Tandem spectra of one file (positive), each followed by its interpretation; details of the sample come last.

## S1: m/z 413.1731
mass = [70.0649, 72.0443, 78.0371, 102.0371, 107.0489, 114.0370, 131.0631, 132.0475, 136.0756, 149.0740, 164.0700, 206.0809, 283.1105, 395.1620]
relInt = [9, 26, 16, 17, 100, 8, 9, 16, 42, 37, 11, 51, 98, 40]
ion = ["C4H8N+", "C3H6NO+", "C2H8NS+", "C4H8NS+", "C7H7O+", "C5H8NS+", "C5H11N2S+", "C5H10NOS+", "C8H10NO+", "C5H13N2OS+", "C9H10NO2+", "C11H12NO3+", "C13H19N2O3S+ loss of C6H10O3", "C19H27N2O5S+ loss of H2O"]
Annotation?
Ion C19H29N2O6S+, likely [M+H]+ of C19H28N2O6S; structure open. Likely class: Carboxylic acids and derivatives. It comes off at 4.5 min.
Candidates for C19H28N2O6S [M+H]+, with the chance of each: CC(C)(CO)C(O)C(=O)NCCC(=O)NCCSC(=O)Cc1ccc(O)cc1 (in silico) 18%; none of these 82%

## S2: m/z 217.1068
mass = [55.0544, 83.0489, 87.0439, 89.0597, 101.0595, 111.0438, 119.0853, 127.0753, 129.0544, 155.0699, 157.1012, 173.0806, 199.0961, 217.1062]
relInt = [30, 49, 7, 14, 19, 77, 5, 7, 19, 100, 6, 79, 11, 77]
ion = ["C4H7+ loss of C6H10O5", "C5H7O+ loss of C5H10O4", "C4H7O2+ loss of C6H10O3", "C4H9O2+ loss of C6H8O3", "C5H9O2+ loss of C5H8O3", "C6H7O2+ loss of C4H10O3", "C9H11+ loss of CH6O5", "C7H11O2+ loss of C3H6O3", "C6H9O3+ loss of C4H8O2", "C8H11O3+ loss of C2H6O2", "", "C8H13O4+ loss of C2H4O", "C10H15O4+ loss of H2O", "C10H17O5+ precursor"]
Annotation?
Composition C10H17O5+; not identified further. It comes off at 4.5 min.

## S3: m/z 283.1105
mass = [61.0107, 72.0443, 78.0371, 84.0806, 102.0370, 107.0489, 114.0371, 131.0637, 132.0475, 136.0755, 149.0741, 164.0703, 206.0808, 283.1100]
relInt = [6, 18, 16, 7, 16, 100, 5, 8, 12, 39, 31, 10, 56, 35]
ion = ["C2H5S+", "C3H6NO+", "C2H8NS+", "C5H10N+ loss of C8H9NO3S", "C4H8NS+ loss of C9H11NO3", "C7H7O+ loss of C6H12N2O2S", "C5H8NS+ loss of C8H11NO3", "C5H11N2S+ loss of C8H8O3", "C5H10NOS+ loss of C8H9NO2", "C8H10NO+ loss of C5H9NO2S", "C5H13N2OS+ loss of C8H6O2", "C9H10NO2+ loss of C4H9NOS", "C11H12NO3+ loss of C2H7NS", "C13H19N2O3S+ precursor"]
Best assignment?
Ion C13H19N2O3S+, likely [M+H]+ of C13H18N2O3S; structure open. It comes off at 4.5 min.
Candidates for C13H18N2O3S [M+H]+, with the chance of each: O=C(CCN=C(O)Cc1ccc(O)cc1)NCCS (in silico) 12%; none of these 88%

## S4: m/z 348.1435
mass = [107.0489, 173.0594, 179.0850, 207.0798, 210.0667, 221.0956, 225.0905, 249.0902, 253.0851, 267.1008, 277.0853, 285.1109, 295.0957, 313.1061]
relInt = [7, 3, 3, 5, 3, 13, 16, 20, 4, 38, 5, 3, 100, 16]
ion = ["C7H7O+", "", "", "C15H11O+ loss of C3H11NO5", "", "C16H13O+ loss of C2H9NO5", "C15H13O2+ loss of C3H9NO4", "C17H13O2+ loss of CH9NO4", "", "C17H15O3+ loss of CH7NO3", "C18H13O3+ loss of H9NO3", "", "C18H15O4+ loss of 2 H2O + NH3", "C18H17O5+ loss of H2O + NH3"]
Annotation?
Composition C18H22NO6+; not identified further. It comes off at 4.5 min.

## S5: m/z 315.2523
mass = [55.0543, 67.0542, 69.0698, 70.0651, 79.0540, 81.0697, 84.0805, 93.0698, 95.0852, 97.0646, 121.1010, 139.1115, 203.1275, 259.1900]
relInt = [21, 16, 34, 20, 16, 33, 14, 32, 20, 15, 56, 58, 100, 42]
ion = ["C4H7+", "C5H7+", "C5H9+", "", "C6H7+", "C6H9+", "", "C7H9+", "C7H11+", "C6H9O+", "C9H13+ loss of C9H22O4", "C9H15O+ loss of C9H20O3", "C10H19O4+ loss of C8H16", "C14H27O4+ loss of C4H8"]
Which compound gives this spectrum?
Putatively Dibutyl sebacate (C18H34O4, [M+H]+): CCCCOC(=O)CCCCCCCCC(=O)OCCCC. It comes off at 4.5 min.

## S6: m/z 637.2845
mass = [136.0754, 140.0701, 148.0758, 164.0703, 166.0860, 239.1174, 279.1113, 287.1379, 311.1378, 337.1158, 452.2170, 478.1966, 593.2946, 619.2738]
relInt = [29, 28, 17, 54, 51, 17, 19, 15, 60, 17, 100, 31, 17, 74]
ion = ["C8H10NO+", "C7H10NO2+", "C9H10NO+", "C9H10NO2+", "C9H12NO2+", "C15H15N2O+", "C17H15N2O2+", "C16H19N2O3+", "C18H19N2O3+", "C16H19NO7+•", "C25H30N3O5+ loss of C8H11NO4", "C26H28N3O6+ loss of C7H13NO3", "C32H41N4O7+ loss of CO2", "C33H39N4O8+ loss of H2O"]
Best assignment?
Ion C33H41N4O9+, likely [M+H]+ of C33H40N4O9; structure open. Likely class: Tetrapyrroles and derivatives. It comes off at 4.6 min.
Candidates for C33H40N4O9 [M+H]+, with the chance of each: CC1=C(CCC(=O)O)C(=Cc2[nH]c(CC3NC(=O)C(C(O)CO)=C3C)c(C)c2CCC(=O)O)N=C1C=C1NC(=O)C(C)=C1CCO (in silico) 6%; Cc1c(C=O)[nH]c(Cc2[nH]c3c(c2C)C(=O)C(C(=O)O)C3c2[nH]c(CC3NC(=O)C(CO)C3C)c(C)c2CCC(=O)O)c1CCO (in silico) 5%; none of these 89%

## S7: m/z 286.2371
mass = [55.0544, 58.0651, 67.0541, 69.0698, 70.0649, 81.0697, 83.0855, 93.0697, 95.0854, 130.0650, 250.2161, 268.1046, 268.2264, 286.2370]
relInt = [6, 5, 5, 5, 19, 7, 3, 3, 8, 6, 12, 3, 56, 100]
ion = ["C4H7+", "C3H8N+", "C5H7+", "C5H9+", "C4H8N+", "C6H9+", "C6H11+", "C7H9+ loss of C9H23NO3", "C7H11+ loss of C9H21NO3", "", "C16H28NO+ loss of 2 H2O", "", "C16H30NO2+ loss of H2O", "C16H32NO3+ precursor"]
What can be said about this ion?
Ion C16H32NO3+, likely [M+H]+ of C16H31NO3; structure open. It comes off at 4.6 min.
Candidates for C16H31NO3 [M+H]+, with the chance of each: CC1NC(CCCCCCCCCC(=O)O)CCC1O (in silico) 19%; none of these 81%

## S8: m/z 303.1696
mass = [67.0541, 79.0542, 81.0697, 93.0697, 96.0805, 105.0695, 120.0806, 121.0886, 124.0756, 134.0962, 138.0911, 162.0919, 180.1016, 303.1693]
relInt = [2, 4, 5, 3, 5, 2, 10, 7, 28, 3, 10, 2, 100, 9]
ion = ["", "C6H7+", "C6H9+", "", "C6H10N+", "", "C8H10N+ loss of C9H13NO3", "", "C7H10NO+ loss of C10H13NO2", "", "C8H12NO+ loss of C9H11NO2", "", "C10H14NO2+ loss of C7H9NO", "C17H23N2O3+ precursor"]
What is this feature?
Composition C17H23N2O3+; not identified further. It comes off at 4.6 min.

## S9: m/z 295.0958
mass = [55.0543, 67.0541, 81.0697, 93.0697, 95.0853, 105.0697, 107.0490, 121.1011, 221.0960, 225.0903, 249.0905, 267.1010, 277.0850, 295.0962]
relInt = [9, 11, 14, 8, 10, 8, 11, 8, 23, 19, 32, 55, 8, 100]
ion = ["C4H7+", "C5H7+", "C6H9+", "C7H9+", "", "C8H9+ loss of C10H6O4", "C7H7O+ loss of C11H8O3", "", "C16H13O+ loss of C2H2O3", "C15H13O2+ loss of C3H2O2", "C17H13O2+ loss of CH2O2", "C17H15O3+ loss of CO", "C18H13O3+ loss of H2O", "C18H15O4+ precursor"]
Identity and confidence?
Composition C18H15O4+; not identified further. It comes off at 4.6 min.

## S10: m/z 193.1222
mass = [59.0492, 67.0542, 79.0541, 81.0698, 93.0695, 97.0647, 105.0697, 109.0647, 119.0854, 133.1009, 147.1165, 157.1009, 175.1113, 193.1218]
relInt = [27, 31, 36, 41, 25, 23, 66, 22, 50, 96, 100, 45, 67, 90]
ion = ["C3H7O+ loss of C9H10O", "C5H7+ loss of C7H10O2", "C6H7+ loss of C6H10O2", "C6H9+ loss of C6H8O2", "C7H9+ loss of C5H8O2", "C6H9O+ loss of C6H8O", "C8H9+ loss of C4H8O2", "C7H9O+ loss of C5H8O", "C9H11+ loss of C3H6O2", "C10H13+ loss of C2H4O2", "C11H15+ loss of CH2O2", "C12H13+ loss of 2 H2O", "C12H15O+ loss of H2O", "C12H17O2+ precursor"]
What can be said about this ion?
Composition C12H17O2+; not identified further. It comes off at 4.6 min.

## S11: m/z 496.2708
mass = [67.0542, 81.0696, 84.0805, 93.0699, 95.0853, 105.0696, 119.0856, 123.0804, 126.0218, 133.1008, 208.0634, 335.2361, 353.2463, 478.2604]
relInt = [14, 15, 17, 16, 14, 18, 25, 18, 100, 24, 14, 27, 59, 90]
ion = ["C5H7+", "C6H9+", "C5H10N+", "C7H9+", "C7H11+", "C8H9+", "C9H11+", "C8H11O+", "C2H8NO3S+", "C10H13+", "C7H14NO4S+", "C24H31O+ loss of C2H11NO5S", "C24H33O2+ loss of C2H9NO4S", "C26H40NO5S+ loss of H2O"]
Identity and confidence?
Composition C26H42NO6S+; not identified further. It comes off at 4.7 min.

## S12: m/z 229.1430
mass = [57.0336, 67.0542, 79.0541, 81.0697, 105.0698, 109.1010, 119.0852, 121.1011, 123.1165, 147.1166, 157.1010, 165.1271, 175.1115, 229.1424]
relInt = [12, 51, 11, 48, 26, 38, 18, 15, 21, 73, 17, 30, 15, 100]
ion = ["C3H5O+ loss of C9H16O3", "C5H7+ loss of C7H14O4", "C6H7+ loss of C6H14O4", "C6H9+ loss of C6H12O4", "C8H9+ loss of C4H12O4", "C8H13+ loss of C4H8O4", "C9H11+ loss of C3H10O4", "C9H13+ loss of C3H8O4", "C9H15+ loss of C3H6O4", "C11H15+ loss of CH6O4", "C12H13+ loss of H8O4", "C11H17O+ loss of CH2O2 + H2O", "C12H15O+ loss of 3 H2O", "C12H21O4+ precursor"]
What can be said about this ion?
Level 3: C12H20O4 | [M+H]+ | FA 12:2;O2 or isomer. The places of the oxygens and of any double bond are not determined. It comes off at 4.7 min.

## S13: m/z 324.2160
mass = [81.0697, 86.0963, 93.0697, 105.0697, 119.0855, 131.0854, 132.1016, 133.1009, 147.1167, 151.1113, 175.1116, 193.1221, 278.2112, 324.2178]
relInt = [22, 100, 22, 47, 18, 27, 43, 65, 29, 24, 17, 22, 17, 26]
ion = ["C6H9+", "C5H12N+", "C7H9+", "C8H9+", "C9H11+", "C10H11+ loss of C8H19NO4", "C6H14NO2+ loss of C12H16O2", "C10H13+ loss of C8H17NO4", "C11H15+ loss of C7H15NO4", "C10H15O+ loss of C8H15NO3", "C12H15O+ loss of C6H15NO3", "C12H17O2+ loss of C6H13NO2", "C17H28NO2+ loss of CH2O2", "C18H30NO4+ precursor"]
What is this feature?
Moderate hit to JA-L-Ile, CCC=CCC1C(=O)CCC1CC(=O)NC(C(=O)O)C(C)CC; C18H29NO4 as [M+H]+. The formula is firmer than the structure. Belongs to Carboxylic acids and derivatives. It comes off at 4.7 min.

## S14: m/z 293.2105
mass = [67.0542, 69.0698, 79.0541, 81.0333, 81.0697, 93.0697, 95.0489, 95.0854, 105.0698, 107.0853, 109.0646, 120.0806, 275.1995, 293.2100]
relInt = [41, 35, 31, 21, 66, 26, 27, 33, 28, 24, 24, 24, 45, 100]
ion = ["C5H7+", "C5H9+", "C6H7+", "C5H5O+", "C6H9+", "C7H9+", "C6H7O+ loss of C12H22O2", "C7H11+ loss of C11H18O3", "C8H9+ loss of C10H20O3", "C8H11+ loss of C10H18O3", "C7H9O+ loss of C11H20O2", "", "C18H27O2+ loss of H2O", "C18H29O3+ precursor"]
Which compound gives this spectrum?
The ion is best explained as C18H29O3+. It comes off at 4.7 min.

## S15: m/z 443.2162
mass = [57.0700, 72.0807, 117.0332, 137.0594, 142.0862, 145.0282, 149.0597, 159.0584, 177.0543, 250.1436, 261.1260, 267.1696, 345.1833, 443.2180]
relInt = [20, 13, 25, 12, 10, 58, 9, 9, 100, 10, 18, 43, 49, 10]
ion = ["C4H9+", "C4H10N+", "C8H5O+", "C8H9O2+", "C7H12NO2+", "C9H5O2+", "C9H9O2+", "", "C10H9O3+", "C14H20NO3+ loss of C10H11NO3", "C19H17O+ loss of C5H14N2O5", "C14H23N2O3+ loss of C10H8O3", "", "C24H31N2O6+ precursor"]
Best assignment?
Composition C24H31N2O6+; not identified further. It comes off at 4.7 min.

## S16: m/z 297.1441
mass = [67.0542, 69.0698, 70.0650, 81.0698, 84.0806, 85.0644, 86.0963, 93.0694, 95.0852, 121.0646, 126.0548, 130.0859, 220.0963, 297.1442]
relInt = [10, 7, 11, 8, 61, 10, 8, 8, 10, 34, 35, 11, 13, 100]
ion = ["C5H7+", "C5H9+", "C4H8N+", "C6H9+", "C5H10N+", "C5H9O+", "C5H12N+", "C7H9+", "C7H11+", "C8H9O+ loss of C6H12N2O4", "C6H8NO2+ loss of C8H13NO3", "C6H12NO2+ loss of C8H9NO3", "C12H14NO3+ loss of C2H7NO2", "C14H21N2O5+ precursor"]
What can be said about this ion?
Ion C14H21N2O5+, likely [M+H]+ of C14H20N2O5; structure open. Likely class: Carboxylic acids and derivatives. It comes off at 4.7 min.
Candidates for C14H20N2O5 [M+H]+, with the chance of each: CC(=O)NC(CCCCn1ccc(=O)c(O)c1C)C(=O)O (in silico) 7%; CC(=O)NC(CCCCn1cc(O)c(=O)cc1C)C(=O)O (in silico) 6%; none of these 87%

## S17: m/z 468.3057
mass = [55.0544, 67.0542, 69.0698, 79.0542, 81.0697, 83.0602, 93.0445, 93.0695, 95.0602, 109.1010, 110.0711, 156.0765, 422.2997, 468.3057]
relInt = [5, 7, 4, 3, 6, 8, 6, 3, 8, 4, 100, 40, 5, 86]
ion = ["C4H7+", "C5H7+", "", "", "C6H9+", "C4H7N2+", "C5H5N2+", "", "C5H7N2+", "C8H13+", "C5H8N3+", "C6H10N3O2+", "C23H40N3O4+ loss of CH2O2", "C24H42N3O6+ precursor"]
What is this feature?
Best ion formula, uncertain: C24H42N3O6+. Likely class: Carboxylic acids and derivatives. It comes off at 4.8 min.

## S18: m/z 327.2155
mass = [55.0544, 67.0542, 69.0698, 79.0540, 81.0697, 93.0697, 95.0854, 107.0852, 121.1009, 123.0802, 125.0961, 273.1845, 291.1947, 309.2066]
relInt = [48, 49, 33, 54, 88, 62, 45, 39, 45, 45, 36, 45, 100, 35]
ion = ["C4H7+", "C5H7+", "C5H9+", "C6H7+", "C6H9+", "C7H9+", "C7H11+", "C8H11+", "C9H13+", "C8H11O+", "C8H13O+", "C18H25O2+ loss of 3 H2O", "C18H27O3+ loss of 2 H2O", "C18H29O4+ loss of H2O"]
What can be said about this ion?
Precursor ion composition C18H31O5+; no structure assigned. It comes off at 4.8 min.

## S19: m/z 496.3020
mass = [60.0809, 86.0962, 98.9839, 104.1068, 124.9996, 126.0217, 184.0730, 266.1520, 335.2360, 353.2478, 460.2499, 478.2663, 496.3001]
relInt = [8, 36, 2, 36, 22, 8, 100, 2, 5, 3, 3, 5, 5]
ion = ["C3H10N+", "C5H12N+", "", "C5H14NO+", "C2H6O4P+", "", "C5H15NO4P+", "", "", "", "", "", "C23H47NO8P+ precursor"]
Best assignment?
[M+H]+ of PC 15:0, C23H46NO8P. It comes off at 4.8 min.

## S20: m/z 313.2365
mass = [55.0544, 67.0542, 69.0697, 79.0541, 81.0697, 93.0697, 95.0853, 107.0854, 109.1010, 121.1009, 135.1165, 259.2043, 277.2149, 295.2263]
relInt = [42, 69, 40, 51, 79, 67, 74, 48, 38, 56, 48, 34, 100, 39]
ion = ["C4H7+", "C5H7+", "C5H9+", "C6H7+", "C6H9+", "C7H9+", "C7H11+", "C8H11+", "C8H13+", "C9H13+ loss of C9H20O4", "C10H15+ loss of C8H18O4", "C18H27O+ loss of 3 H2O", "C18H29O2+ loss of 2 H2O", "C18H31O3+ loss of H2O"]
Best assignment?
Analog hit: FA 18:2;O | [M+H]+ | delta +15.9949 | +O. So [M+H]+ of C18H32O4. Likely change: an extra oxygen (hydroxylated or oxidized form). The scaffold is a hypothesis. It comes off at 4.8 min.

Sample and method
Organism or sample type: Mus musculus
MS platform: Q Exactive
Extract: 70% methanol
Genotype: heterozygous Baat knockout
Material: feces
Dataset: BAAT knockout mouse metabolome
Repository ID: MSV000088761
